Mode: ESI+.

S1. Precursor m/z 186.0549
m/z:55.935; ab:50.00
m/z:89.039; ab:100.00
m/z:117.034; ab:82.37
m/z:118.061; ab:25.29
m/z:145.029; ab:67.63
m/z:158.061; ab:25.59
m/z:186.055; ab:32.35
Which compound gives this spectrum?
The ion is C11H8NO2+.
Assigned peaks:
89.039 = C7H5+ (loss of C4H3NO2)
117.034 = C8H5O+ (loss of C3H3NO)
145.029 = C9H5O2+ (loss of C2H3N)
158.061 = C10H8NO+ (loss of CO)
186.055 = C11H8NO2+ precursor

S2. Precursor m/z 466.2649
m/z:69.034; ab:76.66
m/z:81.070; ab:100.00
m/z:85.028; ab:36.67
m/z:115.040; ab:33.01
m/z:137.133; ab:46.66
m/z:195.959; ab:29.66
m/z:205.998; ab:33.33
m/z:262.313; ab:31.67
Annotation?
Ion C21H40NO10+, likely [M+NH4]+ of C21H36O10; structure open.
Assigned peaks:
69.034 = C4H5O+
81.070 = C6H9+
85.028 = C4H5O2+
115.040 = C5H7O3+
137.133 = C10H17+
Chance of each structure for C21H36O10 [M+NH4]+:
CC1(C)C2CCC1(C)C(OC1OC(COC3OCC(O)(CO)C3O)C(O)C(O)C1O)C2 0.35
Acuminoside, CC(C)=CCCC(C)=CCOC1OC(COC2OCC(O)(CO)C2O)C(O)C(O)C1O 0.07
CC1(C)C2CCC(COC3OC(COC4OCC(O)(CO)C4O)C(O)C(O)C3O)C1C2 0.04
CC1=CCC(CCOC2OC(COC3OCC(O)(CO)C3O)C(O)C(O)C2O)C1(C)C 0.03
something else 0.51

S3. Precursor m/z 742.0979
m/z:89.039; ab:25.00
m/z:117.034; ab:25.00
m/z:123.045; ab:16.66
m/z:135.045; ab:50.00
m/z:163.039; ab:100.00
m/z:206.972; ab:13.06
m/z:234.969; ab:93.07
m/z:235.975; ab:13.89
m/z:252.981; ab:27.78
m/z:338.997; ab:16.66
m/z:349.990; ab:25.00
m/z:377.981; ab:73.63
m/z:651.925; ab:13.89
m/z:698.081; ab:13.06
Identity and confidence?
Unknown.

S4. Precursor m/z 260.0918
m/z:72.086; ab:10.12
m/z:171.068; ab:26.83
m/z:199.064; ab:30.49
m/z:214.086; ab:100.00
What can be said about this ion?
Ion C14H14NO4+, likely [M+H]+ of C14H13NO4; structure open.
Assigned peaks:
171.068 = C11H9NO+•
214.086 = C13H12NO2+ (loss of CH2O2)

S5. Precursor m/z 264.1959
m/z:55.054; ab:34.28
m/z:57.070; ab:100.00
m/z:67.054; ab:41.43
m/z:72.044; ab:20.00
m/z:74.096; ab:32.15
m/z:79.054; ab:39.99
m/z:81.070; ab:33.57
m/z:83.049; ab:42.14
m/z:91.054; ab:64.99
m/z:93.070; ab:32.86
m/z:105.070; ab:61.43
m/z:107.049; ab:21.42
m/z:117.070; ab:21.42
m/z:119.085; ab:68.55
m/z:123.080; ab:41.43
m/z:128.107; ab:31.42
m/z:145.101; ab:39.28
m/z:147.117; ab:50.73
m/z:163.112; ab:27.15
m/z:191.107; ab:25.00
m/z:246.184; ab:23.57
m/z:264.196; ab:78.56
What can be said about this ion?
The ion is C16H26NO2+.
Assigned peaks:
55.054 = C4H7+
57.070 = C4H9+
67.054 = C5H7+
72.044 = C3H6NO+
74.096 = C4H12N+
79.054 = C6H7+
81.070 = C6H9+
83.049 = C5H7O+
91.054 = C7H7+
93.070 = C7H9+
105.070 = C8H9+
107.049 = C7H7O+
117.070 = C9H9+
119.085 = C9H11+
123.080 = C8H11O+
128.107 = C7H14NO+
145.101 = C11H13+
147.117 = C11H15+
163.112 = C11H15O+
191.107 = C12H15O2+ (loss of C4H11N)
246.184 = C16H24NO+ (loss of H2O)
264.196 = C16H26NO2+ precursor

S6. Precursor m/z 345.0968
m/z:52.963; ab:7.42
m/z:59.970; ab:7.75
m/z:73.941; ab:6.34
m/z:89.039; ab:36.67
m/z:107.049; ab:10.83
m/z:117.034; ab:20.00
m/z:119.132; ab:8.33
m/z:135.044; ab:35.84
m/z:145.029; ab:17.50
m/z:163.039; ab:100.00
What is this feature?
The ion is C18H17O7+. Class: Cinnamic acids and derivatives.
Assigned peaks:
89.039 = C7H5+
107.049 = C7H7O+
117.034 = C8H5O+
135.044 = C8H7O2+
145.029 = C9H5O2+
163.039 = C9H7O3+

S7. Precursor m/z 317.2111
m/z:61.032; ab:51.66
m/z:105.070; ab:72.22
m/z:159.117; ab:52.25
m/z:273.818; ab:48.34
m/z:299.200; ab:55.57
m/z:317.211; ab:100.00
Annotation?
The ion is C20H29O3+.
Assigned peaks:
105.070 = C8H9+
159.117 = C12H15+
299.200 = C20H27O2+ (loss of H2O)
317.211 = C20H29O3+ precursor

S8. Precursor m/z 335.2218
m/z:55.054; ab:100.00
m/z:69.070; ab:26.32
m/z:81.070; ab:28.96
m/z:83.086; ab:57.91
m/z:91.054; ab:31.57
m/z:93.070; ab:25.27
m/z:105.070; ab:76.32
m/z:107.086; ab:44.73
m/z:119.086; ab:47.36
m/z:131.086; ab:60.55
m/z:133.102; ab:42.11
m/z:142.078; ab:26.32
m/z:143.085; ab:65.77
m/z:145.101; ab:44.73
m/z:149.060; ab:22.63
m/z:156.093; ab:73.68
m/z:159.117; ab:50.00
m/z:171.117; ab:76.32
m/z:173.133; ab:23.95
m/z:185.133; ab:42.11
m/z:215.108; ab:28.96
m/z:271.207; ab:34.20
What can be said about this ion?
The ion is C20H31O4+.
Assigned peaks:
55.054 = C4H7+
69.070 = C5H9+
81.070 = C6H9+
83.086 = C6H11+
91.054 = C7H7+
93.070 = C7H9+
105.070 = C8H9+
107.086 = C8H11+
119.086 = C9H11+
131.086 = C10H11+
133.102 = C10H13+
142.078 = C11H10+•
143.085 = C11H11+
145.101 = C11H13+
149.060 = C9H9O2+
156.093 = C12H12+•
159.117 = C12H15+
171.117 = C13H15+
173.133 = C13H17+
185.133 = C14H17+

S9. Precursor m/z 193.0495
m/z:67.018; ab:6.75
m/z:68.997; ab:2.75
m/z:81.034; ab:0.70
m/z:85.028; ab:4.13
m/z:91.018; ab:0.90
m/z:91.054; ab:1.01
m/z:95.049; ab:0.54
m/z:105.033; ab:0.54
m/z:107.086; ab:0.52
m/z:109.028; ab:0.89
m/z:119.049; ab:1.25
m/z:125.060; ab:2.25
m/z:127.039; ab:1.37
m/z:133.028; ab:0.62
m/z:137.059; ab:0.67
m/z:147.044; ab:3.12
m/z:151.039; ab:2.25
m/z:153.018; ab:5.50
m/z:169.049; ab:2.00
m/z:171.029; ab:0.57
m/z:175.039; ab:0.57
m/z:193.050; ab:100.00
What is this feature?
Neutral formula C10H8O4 ([M+H]+); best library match Noreugenin, SMILES Cc1cc(=O)c2c(O)cc(O)cc2o1. Regioisomers cannot be ruled out by MS2. Belongs to Benzopyrans.
Assigned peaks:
67.018 = C4H3O+
68.997 = C3HO2+
81.034 = C5H5O+
85.028 = C4H5O2+
91.054 = C7H7+
95.049 = C6H7O+ (loss of C4H2O3)
105.033 = C7H5O+ (loss of C3H4O3)
109.028 = C6H5O2+ (loss of C4H4O2)
119.049 = C8H7O+ (loss of C2H2O3)
127.039 = C6H7O3+ (loss of C4H2O)
137.059 = C8H9O2+ (loss of C2O2)
147.044 = C9H7O2+ (loss of CH2O2)
151.039 = C8H7O3+ (loss of C2H2O)
153.018 = C7H5O4+ (loss of C3H4)
175.039 = C10H7O3+ (loss of H2O)
193.050 = C10H9O4+ precursor

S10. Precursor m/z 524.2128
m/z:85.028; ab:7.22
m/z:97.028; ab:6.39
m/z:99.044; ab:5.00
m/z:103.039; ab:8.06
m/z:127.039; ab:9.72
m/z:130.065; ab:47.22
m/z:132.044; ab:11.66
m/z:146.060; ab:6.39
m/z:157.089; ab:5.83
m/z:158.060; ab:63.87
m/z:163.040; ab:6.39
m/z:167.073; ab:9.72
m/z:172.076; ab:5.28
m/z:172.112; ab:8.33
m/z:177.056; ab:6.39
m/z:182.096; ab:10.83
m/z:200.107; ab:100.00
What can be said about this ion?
The ion is C25H34NO11+.
Assigned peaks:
85.028 = C4H5O2+
97.028 = C5H5O2+
99.044 = C5H7O2+
103.039 = C4H7O3+
127.039 = C6H7O3+
130.065 = C9H8N+
132.044 = C8H6NO+
146.060 = C9H8NO+
158.060 = C10H8NO+
163.040 = C9H7O3+
172.076 = C11H10NO+
172.112 = C12H14N+
182.096 = C13H12N+
200.107 = C13H14NO+

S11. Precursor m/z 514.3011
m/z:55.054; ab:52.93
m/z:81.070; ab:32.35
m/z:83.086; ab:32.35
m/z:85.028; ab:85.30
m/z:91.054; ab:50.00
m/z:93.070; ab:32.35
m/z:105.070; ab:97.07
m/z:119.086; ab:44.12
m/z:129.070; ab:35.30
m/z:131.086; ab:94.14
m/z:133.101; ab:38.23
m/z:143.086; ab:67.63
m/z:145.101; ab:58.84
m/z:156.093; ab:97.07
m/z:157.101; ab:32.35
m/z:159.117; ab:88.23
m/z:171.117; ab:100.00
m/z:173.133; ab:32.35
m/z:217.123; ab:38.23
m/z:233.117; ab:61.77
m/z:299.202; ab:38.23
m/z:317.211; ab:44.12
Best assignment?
Ion C26H44NO9+, likely [M+NH4]+ of C26H40O9; structure open.
Assigned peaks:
55.054 = C4H7+
81.070 = C6H9+
83.086 = C6H11+
85.028 = C4H5O2+
91.054 = C7H7+
93.070 = C7H9+
105.070 = C8H9+
119.086 = C9H11+
129.070 = C10H9+
131.086 = C10H11+
133.101 = C10H13+
143.086 = C11H11+
145.101 = C11H13+
156.093 = C12H12+•
157.101 = C12H13+
159.117 = C12H15+
171.117 = C13H15+
173.133 = C13H17+
217.123 = C14H17O2+
233.117 = C14H17O3+
317.211 = C20H29O3+

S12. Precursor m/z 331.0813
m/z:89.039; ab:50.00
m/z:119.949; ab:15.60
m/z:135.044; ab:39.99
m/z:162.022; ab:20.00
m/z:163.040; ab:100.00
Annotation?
The ion is C17H15O7+.
Assigned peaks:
89.039 = C7H5+
135.044 = C8H7O2+
163.040 = C9H7O3+

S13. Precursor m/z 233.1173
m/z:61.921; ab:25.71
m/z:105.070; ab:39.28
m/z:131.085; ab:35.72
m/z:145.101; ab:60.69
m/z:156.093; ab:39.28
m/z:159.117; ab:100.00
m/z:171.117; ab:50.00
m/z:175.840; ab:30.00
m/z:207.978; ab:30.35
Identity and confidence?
The ion is C14H17O3+.
Assigned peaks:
105.070 = C8H9+
131.085 = C10H11+
145.101 = C11H13+ (loss of C3H4O3)
156.093 = C12H12+•
159.117 = C12H15+ (loss of C2H2O3)
171.117 = C13H15+ (loss of CH2O3)

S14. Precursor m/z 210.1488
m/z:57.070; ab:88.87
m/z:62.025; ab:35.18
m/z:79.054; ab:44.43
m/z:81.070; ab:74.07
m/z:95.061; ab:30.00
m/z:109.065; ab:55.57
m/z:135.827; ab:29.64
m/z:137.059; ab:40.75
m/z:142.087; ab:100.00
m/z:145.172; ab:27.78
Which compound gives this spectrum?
The ion is C12H20NO2+.
Assigned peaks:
57.070 = C4H9+
62.025 = CH4NO2+
79.054 = C6H7+
81.070 = C6H9+
109.065 = C7H9O+
137.059 = C8H9O2+ (loss of C4H11N)
142.087 = C7H12NO2+ (loss of C5H8)

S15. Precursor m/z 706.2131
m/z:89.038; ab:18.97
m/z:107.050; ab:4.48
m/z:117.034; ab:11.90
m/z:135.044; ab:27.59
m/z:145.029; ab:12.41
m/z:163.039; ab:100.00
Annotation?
The ion is C36H36NO14+.
Assigned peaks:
89.038 = C7H5+
107.050 = C7H7O+
117.034 = C8H5O+
135.044 = C8H7O2+
145.029 = C9H5O2+
163.039 = C9H7O3+

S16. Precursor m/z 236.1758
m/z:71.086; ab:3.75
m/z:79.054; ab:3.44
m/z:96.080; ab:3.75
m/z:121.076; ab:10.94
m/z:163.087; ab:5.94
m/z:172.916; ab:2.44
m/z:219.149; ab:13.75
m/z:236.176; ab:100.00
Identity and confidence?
Ion C13H22N3O+, likely [M+H]+ of C13H21N3O; structure open.
Assigned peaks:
71.086 = C5H11+
79.054 = C6H7+
96.080 = C6H10N+
121.076 = C7H9N2+
163.087 = C9H11N2O+ (loss of C4H11N)
219.149 = C13H19N2O+ (loss of NH3)
236.176 = C13H22N3O+ precursor

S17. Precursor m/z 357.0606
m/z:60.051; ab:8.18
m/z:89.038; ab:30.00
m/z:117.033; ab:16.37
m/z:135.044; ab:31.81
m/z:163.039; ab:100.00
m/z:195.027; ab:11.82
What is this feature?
The ion is C18H13O8+.
Assigned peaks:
89.038 = C7H5+
117.033 = C8H5O+
135.044 = C8H7O2+
163.039 = C9H7O3+

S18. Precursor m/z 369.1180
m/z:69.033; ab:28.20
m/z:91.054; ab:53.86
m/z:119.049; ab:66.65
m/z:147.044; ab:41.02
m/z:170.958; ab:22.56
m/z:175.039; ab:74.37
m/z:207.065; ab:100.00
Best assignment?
The ion is C17H21O9+.
Assigned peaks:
69.033 = C4H5O+
91.054 = C7H7+
119.049 = C8H7O+
147.044 = C9H7O2+
175.039 = C10H7O3+
207.065 = C11H11O4+
Chance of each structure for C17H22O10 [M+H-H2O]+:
COc1cc(C=CC(=O)OC2C(O)C(O)OC(CO)C2O)cc(OC)c1O 0.06
Sinapoylhexoside, COc1cc(C=CC(=O)OC2OC(CO)C(O)C(O)C2O)cc(OC)c1O 0.05
COc1cc(C=CC(=O)OCC2OC(O)C(O)C(O)C2O)cc(OC)c1O 0.04
something else 0.85

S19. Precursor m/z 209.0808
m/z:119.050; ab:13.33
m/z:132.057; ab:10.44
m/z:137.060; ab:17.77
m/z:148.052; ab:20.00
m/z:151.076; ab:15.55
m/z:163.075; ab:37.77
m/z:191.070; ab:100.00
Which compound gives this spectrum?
Ion C11H13O4+, likely [M+H]+ of C11H12O4; structure open. Class: Benzopyrans.
Assigned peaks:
119.050 = C8H7O+ (loss of C3H6O3)
132.057 = C9H8O+•
137.060 = C8H9O2+ (loss of C3H4O2)
148.052 = C9H8O2+•
151.076 = C9H11O2+ (loss of C2H2O2)
163.075 = C10H11O2+ (loss of CH2O2)
191.070 = C11H11O3+ (loss of H2O)

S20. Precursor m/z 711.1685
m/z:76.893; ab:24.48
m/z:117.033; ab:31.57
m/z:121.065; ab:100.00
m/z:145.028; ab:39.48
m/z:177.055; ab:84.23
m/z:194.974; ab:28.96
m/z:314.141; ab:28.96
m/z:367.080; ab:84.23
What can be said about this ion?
The ion is C36H32NaO14+. Another ion of the same compound would help confirm this.
Assigned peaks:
117.033 = C8H5O+
121.065 = C8H9O+
145.028 = C9H5O2+
177.055 = C10H9O3+
194.974 = C2H4NaO9+
367.080 = C18H16NaO7+

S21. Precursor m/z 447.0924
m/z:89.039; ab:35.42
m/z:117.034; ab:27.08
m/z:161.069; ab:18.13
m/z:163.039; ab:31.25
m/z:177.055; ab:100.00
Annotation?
Level 4: C21H19O11+.
Assigned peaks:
89.039 = C7H5+
117.034 = C8H5O+
163.039 = C9H7O3+
177.055 = C10H9O3+

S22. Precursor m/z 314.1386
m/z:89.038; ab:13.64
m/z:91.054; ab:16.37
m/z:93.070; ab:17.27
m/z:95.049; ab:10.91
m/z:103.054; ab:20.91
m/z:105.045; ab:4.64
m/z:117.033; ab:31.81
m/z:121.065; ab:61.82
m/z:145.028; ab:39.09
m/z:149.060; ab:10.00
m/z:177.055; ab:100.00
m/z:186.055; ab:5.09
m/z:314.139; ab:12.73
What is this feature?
Neutral formula C18H19NO4 ([M+H]+); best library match feruloyltyramine, SMILES O(C)c1cc(C=CC(=O)NCCc2ccc(O)cc2)ccc1O. Compound class: Benzenoids / Phenols.
Assigned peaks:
89.038 = C7H5+
91.054 = C7H7+ benzyl/tropylium
93.070 = C7H9+
95.049 = C6H7O+ (piece *c1ccc(O)cc1)
103.054 = C8H7+
117.033 = C8H5O+
121.065 = C8H9O+ (piece *CCc1ccc(O)cc1)
145.028 = C9H5O2+
149.060 = C9H9O2+ (piece *C=Cc1ccc(O)c(OC)c1)
177.055 = C10H9O3+ feruloyl acylium
314.139 = C18H20NO4+ precursor

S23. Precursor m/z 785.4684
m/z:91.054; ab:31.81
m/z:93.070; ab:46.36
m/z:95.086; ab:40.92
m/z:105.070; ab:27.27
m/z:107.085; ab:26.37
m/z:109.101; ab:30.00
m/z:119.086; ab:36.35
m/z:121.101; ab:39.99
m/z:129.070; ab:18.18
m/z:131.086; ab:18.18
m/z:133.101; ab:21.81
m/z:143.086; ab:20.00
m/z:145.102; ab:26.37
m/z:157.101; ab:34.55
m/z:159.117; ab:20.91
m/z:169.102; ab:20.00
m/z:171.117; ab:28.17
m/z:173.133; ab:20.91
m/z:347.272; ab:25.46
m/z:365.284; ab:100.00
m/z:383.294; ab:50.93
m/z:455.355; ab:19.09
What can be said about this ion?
The ion is C41H69O14+.
Assigned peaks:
91.054 = C7H7+
93.070 = C7H9+
95.086 = C7H11+
105.070 = C8H9+
107.085 = C8H11+
109.101 = C8H13+
119.086 = C9H11+
121.101 = C9H13+
129.070 = C10H9+
131.086 = C10H11+
133.101 = C10H13+
143.086 = C11H11+
145.102 = C11H13+
157.101 = C12H13+
159.117 = C12H15+
169.102 = C13H13+
171.117 = C13H15+
173.133 = C13H17+
347.272 = C26H35+
365.284 = C26H37O+
383.294 = C26H39O2+

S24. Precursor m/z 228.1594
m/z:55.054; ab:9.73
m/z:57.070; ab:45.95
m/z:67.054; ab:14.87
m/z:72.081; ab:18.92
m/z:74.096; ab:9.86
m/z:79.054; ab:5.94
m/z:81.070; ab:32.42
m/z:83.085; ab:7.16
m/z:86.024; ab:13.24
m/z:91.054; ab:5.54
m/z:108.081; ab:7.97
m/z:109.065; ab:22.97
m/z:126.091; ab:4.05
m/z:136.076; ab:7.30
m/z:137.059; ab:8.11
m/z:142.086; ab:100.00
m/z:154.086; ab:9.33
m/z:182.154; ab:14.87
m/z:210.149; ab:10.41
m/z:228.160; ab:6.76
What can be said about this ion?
Ion C12H22NO3+, likely [M+H]+ of C12H21NO3; structure open.
Assigned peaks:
55.054 = C4H7+
57.070 = C4H9+
67.054 = C5H7+
72.081 = C4H10N+
74.096 = C4H12N+
79.054 = C6H7+
81.070 = C6H9+
83.085 = C6H11+
86.024 = C3H4NO2+
91.054 = C7H7+
108.081 = C7H10N+
109.065 = C7H9O+
126.091 = C7H12NO+
142.086 = C7H12NO2+ (loss of C5H10O)
154.086 = C8H12NO2+ (loss of C4H10O)
182.154 = C11H20NO+ (loss of CH2O2)
210.149 = C12H20NO2+ (loss of H2O)
228.160 = C12H22NO3+ precursor

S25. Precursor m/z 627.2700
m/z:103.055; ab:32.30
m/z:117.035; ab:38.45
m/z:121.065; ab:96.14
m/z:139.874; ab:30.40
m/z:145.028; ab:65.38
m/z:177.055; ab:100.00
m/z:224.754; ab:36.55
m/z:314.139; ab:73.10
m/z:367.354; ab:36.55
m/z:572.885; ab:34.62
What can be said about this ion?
The ion is C36H39N2O8+.
Assigned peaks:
103.055 = C8H7+
121.065 = C8H9O+
145.028 = C9H5O2+
177.055 = C10H9O3+
314.139 = C18H20NO4+
